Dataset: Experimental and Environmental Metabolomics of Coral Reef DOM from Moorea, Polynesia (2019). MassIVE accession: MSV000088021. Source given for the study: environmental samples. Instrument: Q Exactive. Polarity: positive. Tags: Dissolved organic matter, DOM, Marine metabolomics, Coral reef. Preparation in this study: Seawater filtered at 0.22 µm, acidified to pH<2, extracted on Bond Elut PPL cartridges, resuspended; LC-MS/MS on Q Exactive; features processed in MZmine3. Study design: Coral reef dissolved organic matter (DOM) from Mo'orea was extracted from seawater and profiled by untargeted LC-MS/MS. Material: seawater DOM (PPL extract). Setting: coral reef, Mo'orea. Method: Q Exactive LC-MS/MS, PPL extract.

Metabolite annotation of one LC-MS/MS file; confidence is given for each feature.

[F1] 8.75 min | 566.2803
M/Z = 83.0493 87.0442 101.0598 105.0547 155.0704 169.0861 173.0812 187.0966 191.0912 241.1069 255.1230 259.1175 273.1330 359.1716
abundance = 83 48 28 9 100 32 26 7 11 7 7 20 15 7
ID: C25H44NO13+; most likely C25H40O13 as [M+NH4]+. No structure assigned. Likely class: Carboxylic acids and derivatives.

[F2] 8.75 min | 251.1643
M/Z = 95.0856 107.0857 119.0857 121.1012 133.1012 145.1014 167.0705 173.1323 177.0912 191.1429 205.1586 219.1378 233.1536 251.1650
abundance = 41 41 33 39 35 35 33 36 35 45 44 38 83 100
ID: The ion is C15H23O3+.

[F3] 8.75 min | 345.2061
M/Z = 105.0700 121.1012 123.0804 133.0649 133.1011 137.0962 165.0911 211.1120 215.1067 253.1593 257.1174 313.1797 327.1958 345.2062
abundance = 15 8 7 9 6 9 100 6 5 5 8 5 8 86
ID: The ion is C21H29O4+.

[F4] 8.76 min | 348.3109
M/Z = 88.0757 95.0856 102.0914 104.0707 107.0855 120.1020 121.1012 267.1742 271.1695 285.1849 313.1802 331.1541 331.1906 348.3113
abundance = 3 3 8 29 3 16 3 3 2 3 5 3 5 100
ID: C19H42NO4+; most likely C19H42NO4 as [M]+. No structure assigned.

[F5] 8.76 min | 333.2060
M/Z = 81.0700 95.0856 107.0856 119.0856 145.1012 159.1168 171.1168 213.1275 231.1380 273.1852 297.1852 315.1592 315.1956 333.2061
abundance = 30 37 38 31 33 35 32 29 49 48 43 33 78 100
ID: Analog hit: 7-hydroxy-10-(hydroxymethyl)-4,8,11,15-tetramethylbicyclo[11.2.0]pentadeca-4,8,14-trien-6-one | CC1=CC(=O)C(O)C(C)=CC(CO)C(C)CC2C=C(C)C2CC1 | [M+H-H2O]+ | delta +31.9898 | +O2. That gives C20H29O4+. The link is tentative.

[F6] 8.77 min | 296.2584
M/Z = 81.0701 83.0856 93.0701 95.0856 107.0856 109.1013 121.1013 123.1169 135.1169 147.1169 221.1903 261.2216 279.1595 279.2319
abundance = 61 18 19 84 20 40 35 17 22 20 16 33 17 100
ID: The ion is C18H34NO2+.

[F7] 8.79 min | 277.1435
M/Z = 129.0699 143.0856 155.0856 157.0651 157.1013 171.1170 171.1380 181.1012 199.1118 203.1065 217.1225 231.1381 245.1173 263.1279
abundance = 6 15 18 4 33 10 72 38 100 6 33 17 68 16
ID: The ion is C16H21O4+.

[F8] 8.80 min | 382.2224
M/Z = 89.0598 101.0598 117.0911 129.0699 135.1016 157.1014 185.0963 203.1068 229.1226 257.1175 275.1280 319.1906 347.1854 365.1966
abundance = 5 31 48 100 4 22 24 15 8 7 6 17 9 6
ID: C20H32NO6+; most likely C20H28O6 as [M+NH4]+. No structure assigned.

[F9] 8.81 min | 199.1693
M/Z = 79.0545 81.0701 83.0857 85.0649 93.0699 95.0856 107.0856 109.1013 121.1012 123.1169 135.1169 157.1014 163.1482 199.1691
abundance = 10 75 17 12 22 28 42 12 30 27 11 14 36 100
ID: The ion is C12H23O2+.

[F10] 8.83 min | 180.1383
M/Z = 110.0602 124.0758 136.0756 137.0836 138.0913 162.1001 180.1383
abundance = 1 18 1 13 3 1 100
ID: The ion is C11H18NO+.

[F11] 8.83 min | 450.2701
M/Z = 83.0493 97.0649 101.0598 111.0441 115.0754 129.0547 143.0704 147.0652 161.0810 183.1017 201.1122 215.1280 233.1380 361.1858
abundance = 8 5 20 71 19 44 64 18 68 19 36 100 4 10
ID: C21H40NO9+; most likely C21H36O9 as [M+NH4]+. No structure assigned.

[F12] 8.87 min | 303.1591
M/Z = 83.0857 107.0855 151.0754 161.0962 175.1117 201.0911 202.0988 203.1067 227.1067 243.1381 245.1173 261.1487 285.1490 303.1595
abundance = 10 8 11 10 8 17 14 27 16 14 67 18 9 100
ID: The ion is C18H23O4+.

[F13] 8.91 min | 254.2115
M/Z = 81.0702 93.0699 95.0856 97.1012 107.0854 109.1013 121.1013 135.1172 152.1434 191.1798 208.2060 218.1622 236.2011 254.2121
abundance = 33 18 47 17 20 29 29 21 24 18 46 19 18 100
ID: The ion is C15H28NO2+.

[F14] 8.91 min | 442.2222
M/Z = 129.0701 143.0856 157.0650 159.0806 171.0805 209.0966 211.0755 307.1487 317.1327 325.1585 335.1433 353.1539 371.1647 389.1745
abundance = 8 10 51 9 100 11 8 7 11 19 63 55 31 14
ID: C25H32NO6+; most likely C25H28O6 as [M+NH4]+. No structure assigned.

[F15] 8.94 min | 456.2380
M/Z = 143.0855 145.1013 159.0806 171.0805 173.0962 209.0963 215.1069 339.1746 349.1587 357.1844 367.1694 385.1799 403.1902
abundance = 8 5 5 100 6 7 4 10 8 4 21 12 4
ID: C26H34NO6+; most likely C26H30O6 as [M+NH4]+. No structure assigned.

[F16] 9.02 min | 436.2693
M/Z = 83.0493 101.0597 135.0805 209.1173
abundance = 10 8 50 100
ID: C24H38NO6+; most likely C24H34O6 as [M+NH4]+. No structure assigned. Likely class: Benzene and substituted derivatives.
Possible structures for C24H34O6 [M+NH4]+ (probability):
- CC(C)OCC(O)COc1ccc(C(C)(C)c2ccc(OCC(O)CO)cc2)cc1: 0.47
- something else: 0.53

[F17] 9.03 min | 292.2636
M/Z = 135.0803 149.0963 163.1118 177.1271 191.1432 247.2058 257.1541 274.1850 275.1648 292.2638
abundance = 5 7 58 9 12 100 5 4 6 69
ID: The ion is C19H34NO+. Likely class: Benzene and substituted derivatives.

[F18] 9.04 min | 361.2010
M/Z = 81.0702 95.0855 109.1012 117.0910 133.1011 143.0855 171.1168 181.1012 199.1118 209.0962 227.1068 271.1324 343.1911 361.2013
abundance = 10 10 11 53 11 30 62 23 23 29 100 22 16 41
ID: The ion is C21H29O5+.

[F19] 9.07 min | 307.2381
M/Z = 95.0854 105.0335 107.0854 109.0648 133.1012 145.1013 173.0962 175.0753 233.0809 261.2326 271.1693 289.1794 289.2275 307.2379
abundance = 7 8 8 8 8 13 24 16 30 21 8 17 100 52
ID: The ion is C18H31N2O2+.

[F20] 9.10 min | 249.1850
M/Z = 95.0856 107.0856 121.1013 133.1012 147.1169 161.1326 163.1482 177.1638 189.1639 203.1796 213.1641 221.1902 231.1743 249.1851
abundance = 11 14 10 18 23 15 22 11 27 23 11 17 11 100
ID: The ion is C16H25O2+.
